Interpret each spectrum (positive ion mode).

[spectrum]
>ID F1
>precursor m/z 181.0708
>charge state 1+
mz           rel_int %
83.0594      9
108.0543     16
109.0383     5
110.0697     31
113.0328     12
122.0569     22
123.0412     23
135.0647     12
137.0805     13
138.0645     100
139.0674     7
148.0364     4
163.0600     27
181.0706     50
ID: Theobromine, C7H8N4O2, [M+H]+, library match (level 2). SMILES Cn1cnc2c1c(=O)[nH]c(=O)n2C. Eluted at 0.7 min.

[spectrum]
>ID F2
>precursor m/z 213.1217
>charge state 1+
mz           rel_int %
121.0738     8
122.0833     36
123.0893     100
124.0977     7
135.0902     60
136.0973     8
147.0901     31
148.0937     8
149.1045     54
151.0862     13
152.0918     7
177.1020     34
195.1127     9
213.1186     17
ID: Ion C10H17N2O3+, likely [M+H]+ of C10H16N2O3; structure open. Likely class: Diazines. Estimated probability 0.99. Eluted at 0.8 min.
Ranked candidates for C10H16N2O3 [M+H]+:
  4-(5,6-dimethylpyrazin-2-yl)butane-1,2,3-triol, Cc1ncc(CC(O)C(O)CO)nc1C (0.13)
  Cc1cnc(C)c(CC(O)C(O)CO)n1 (in silico) (0.06)
  Cc1cnc(CC(O)C(O)CO)c(C)n1 (in silico) (0.03)
  none of these (0.78)

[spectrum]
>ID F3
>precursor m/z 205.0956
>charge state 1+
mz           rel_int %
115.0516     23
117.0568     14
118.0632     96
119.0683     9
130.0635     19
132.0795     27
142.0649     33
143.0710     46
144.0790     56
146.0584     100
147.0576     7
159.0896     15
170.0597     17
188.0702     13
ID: Level 2: Tryptophan | C11H12N2O2 | [M+H]+ | NC(Cc1c[nH]c2ccccc12)C(=O)O. Eluted at 1.0 min.

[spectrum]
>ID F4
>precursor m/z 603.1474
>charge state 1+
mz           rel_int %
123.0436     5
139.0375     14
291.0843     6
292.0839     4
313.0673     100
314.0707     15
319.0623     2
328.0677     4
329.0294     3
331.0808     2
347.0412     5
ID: Composition C30H28NaO12+; not identified further. Estimated probability 0.98. Eluted at 3.1 min.

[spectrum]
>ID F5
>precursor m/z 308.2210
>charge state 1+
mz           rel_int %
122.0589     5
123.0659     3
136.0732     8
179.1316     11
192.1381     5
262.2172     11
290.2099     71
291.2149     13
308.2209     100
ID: Ion C18H30NO3+, likely [M+H]+ of C18H29NO3; structure open. Likely class: Pyridines and derivatives. Estimated probability 1.00. Eluted at 4.7 min.

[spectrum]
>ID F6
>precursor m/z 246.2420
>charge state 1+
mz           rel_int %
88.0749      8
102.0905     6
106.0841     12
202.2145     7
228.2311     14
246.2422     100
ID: Composition C14H32NO2+; not identified further. Estimated probability 1.00. Eluted at 5.1 min.

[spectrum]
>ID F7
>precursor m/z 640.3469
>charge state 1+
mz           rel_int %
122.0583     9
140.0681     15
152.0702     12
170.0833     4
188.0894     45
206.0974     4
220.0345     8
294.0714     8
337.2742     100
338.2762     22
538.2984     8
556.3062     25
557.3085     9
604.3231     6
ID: Ion C29H55NO12P+, likely [M+H]+ of C29H54NO12P; structure open. Estimated probability 0.97. Eluted at 6.6 min.
Ranked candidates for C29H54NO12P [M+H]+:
  CCCCCC=CCC=CCCCCCCCC(=O)OCC(O)COP(=O)(O)OCCNCC1(O)OCC(O)C(O)C1O (0.44)
  CCCCCC=CCC=CCCCCCCCC(=O)OC(CO)COP(=O)(O)OCCNCC1(O)OCC(O)C(O)C1O (0.27)
  Hexosyl LPE 18:2, CCCCCC=CCC=CCCCCCCCC(=O)OC(CO)COP(=O)(O)OCCNC1OC(CO)C(O)C(O)C1O (0.06)
  none of these (0.23)

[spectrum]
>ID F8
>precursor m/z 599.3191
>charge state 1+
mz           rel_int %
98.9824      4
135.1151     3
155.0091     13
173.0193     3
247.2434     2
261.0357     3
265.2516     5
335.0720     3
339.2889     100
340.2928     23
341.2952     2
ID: Ion C27H52O12P+, likely [M+H]+ of C27H51O12P; structure open. Likely class: Glycerophospholipids. Estimated probability 0.99. Eluted at 6.9 min.

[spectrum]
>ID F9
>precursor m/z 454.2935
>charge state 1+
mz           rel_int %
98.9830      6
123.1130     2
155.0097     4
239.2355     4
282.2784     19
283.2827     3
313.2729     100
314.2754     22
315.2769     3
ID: Fragments are those of a lysophosphatidylethanolamine. Mass fits LPE 16:0, C21H44NO7P, as [M+H]+. Eluted at 7.0 min.

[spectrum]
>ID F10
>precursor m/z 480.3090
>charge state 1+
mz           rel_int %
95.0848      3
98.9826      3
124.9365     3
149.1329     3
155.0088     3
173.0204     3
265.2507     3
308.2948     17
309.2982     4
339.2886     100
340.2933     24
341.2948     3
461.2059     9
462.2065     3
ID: Fragments are those of a lysophosphatidylethanolamine. Mass fits LPE 18:1, C23H46NO7P, as [M+H]+. Eluted at 7.1 min.

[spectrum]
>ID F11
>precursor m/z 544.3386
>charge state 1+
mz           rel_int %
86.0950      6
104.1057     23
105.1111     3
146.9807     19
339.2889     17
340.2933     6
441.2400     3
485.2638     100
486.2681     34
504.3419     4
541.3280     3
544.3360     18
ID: Ion C26H52NNaO7P+, likely [M+Na]+ of C26H52NO7P; structure open. Estimated probability 0.99. Eluted at 7.2 min.

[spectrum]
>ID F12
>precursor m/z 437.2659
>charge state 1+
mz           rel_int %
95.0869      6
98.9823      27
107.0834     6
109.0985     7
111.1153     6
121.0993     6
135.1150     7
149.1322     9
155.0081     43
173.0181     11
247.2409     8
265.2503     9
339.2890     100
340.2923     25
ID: Tentative: LPA 18:1 (C21H41O7P, [M+H]+). Eluted at 7.6 min.

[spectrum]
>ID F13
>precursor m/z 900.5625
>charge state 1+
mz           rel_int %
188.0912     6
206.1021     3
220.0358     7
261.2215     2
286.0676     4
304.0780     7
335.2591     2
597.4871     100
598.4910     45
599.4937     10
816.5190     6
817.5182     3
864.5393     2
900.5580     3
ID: Ion C47H83NO13P+, likely [M+H]+ of C47H82NO13P; structure open. Estimated probability 0.98. Eluted at 9.8 min.

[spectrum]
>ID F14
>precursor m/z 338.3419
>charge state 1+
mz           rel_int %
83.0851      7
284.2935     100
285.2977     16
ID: Composition C22H44NO+; not identified further. Estimated probability 0.97. Eluted at 9.8 min.

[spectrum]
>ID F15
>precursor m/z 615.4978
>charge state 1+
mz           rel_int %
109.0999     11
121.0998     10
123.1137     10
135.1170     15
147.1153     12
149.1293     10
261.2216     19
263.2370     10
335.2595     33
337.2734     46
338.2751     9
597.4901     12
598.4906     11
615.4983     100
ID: Ion C39H67O5+, likely [M+H]+ of C39H66O5; structure open. Estimated probability 0.95. Eluted at 9.9 min.

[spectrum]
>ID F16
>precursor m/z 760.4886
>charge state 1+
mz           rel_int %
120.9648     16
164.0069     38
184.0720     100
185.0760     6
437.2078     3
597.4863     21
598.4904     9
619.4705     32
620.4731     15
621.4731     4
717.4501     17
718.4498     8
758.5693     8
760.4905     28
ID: Composition C41H72NNaO8P+; not identified further. Estimated probability 0.98. Eluted at 10.1 min.

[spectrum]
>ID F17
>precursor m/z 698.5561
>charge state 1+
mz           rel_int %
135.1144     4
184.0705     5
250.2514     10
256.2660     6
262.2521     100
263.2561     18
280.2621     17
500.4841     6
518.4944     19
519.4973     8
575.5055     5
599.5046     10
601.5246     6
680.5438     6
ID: Ion C40H76NO8+, likely [M+H]+ of C40H75NO8; structure open. Likely class: Sphingolipids. Estimated probability 0.97. Eluted at 10.2 min.

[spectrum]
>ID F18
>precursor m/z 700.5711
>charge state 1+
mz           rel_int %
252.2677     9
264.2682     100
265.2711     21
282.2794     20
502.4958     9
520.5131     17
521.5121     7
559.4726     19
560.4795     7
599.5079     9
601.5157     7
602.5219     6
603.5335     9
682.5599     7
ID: hexosylceramide; HexCer 18:1;O2/16:0; C40H77NO8; [M+H]+. Double-bond positions are not determined. Eluted at 10.4 min.

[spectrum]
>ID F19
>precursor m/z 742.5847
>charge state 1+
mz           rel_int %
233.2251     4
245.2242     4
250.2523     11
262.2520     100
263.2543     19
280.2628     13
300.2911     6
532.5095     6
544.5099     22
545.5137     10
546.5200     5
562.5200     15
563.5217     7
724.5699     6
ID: Ion C42H80NO9+, likely [M+H]+ of C42H79NO9; structure open. Estimated probability 1.00. Eluted at 10.5 min.

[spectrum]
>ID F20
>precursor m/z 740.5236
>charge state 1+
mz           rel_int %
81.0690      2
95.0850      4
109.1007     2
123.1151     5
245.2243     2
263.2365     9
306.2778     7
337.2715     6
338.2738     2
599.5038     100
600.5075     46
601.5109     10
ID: Fragments are those of a phosphatidylethanolamine. Mass fits PE 36:4, C41H74NO8P, as [M+H]+. Eluted at 11.0 min.

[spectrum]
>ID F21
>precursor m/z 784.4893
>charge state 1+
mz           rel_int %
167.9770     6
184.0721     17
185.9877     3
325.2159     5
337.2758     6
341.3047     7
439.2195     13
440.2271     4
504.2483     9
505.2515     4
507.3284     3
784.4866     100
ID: Formula only (level 4): ion C45H71NO8P+; adduct uncertain. Eluted at 11.1 min.

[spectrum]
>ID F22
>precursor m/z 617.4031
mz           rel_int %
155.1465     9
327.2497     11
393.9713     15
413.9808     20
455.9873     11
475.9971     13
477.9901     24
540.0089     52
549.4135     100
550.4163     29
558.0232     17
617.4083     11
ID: Unknown. Eluted at 11.2 min.

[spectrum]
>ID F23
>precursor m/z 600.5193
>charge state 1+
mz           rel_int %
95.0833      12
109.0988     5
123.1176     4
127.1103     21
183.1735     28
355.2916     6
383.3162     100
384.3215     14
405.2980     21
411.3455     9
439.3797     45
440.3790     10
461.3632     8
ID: Level 3: TG 32:0 | C35H66O6 | [M+NH4]+. Eluted at 12.3 min.

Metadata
Source given for the study: food metagenome
Instrument: maXis
Preparation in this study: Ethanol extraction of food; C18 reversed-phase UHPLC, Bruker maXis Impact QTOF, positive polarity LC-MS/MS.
Study design: Untargeted LC-MS/MS metabolomics of commercial candy and confectionery products from the Global FoodOmics project. Each food item is extracted with ethanol and compared across product types; blanks and a standard mix are included.
Material: Coconut_candy_chocolate_covered
Extract: ethanol
Method: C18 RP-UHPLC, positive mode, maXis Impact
Title: GFOP - Food - Plate23 candy complex
Keywords: Global FoodOmics, GFOP, food, candy, complex foods, metabolome
Repository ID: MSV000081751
